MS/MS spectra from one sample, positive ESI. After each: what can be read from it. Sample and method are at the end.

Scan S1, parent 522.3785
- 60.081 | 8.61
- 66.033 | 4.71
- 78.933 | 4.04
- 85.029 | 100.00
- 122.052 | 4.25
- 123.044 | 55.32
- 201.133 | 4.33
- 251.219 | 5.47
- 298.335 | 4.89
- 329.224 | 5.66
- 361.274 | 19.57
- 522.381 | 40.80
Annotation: Assigned ions: 361.274 C23H37O3+, 123.044 C7H7O2+, 85.029 C4H5O2+, 60.081 C3H10N+. Ion formula C30H52NO6+; adduct and structure open. tR 5.8 min.

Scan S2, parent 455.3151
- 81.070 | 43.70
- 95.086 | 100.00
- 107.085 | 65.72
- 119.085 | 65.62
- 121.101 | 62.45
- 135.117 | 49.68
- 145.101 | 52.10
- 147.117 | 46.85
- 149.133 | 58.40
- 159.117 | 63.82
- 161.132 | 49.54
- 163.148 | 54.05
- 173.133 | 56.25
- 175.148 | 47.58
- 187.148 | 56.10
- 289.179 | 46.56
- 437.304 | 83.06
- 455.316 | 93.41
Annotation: Fragments: 437.304 C29H41O3+, 119.085 C9H11+, 107.085 C8H11+, 95.086 C7H11+. Ion formula C29H43O4+; adduct and structure open. tR 5.8 min.

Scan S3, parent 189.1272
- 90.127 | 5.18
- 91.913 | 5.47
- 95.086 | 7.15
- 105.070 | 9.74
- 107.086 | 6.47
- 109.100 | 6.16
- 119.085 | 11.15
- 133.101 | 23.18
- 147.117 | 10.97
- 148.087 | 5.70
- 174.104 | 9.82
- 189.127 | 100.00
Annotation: Main product ions: 147.117 C11H15+, 133.101 C10H13+, 119.085 C9H11+, 105.070 C8H9+. Ion formula C13H17O+; adduct and structure open. tR 5.9 min.

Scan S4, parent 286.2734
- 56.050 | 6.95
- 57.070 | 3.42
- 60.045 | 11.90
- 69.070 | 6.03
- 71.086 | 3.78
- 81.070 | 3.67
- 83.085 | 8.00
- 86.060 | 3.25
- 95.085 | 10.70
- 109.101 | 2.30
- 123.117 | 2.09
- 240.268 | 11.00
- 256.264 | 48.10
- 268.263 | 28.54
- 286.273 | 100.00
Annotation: Fragments: 268.263 C17H34NO+, 256.264 C16H34NO+, 240.268 C16H34N+, 60.045 C2H6NO+. Ion formula C17H36NO2+; adduct and structure open. tR 5.8 min.

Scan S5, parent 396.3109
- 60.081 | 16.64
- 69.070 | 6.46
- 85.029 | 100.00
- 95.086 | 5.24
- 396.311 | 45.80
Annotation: Assigned ions: 85.029 C4H5O2+, 60.081 C3H10N+. Ion formula C23H42NO4+; adduct and structure open. tR 5.9 min.

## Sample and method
Species: Mus musculus
MS platform: Q Exactive
Run details: method: C18 reverse phase, positive mode, Q Exactive; latitude and longitude as deposited: 40.10 N, 107.25 W; setting: normal light:dark cycle; time: day 48; strain: C57BL/6N; social defeat: SHC; material: feces; treatment: heat-killed Mycobacterium vaccae immunization (vs vehicle)
Dataset: ONR Primary - Stool
Keywords: GNPS, stool, sleep, metabolomics
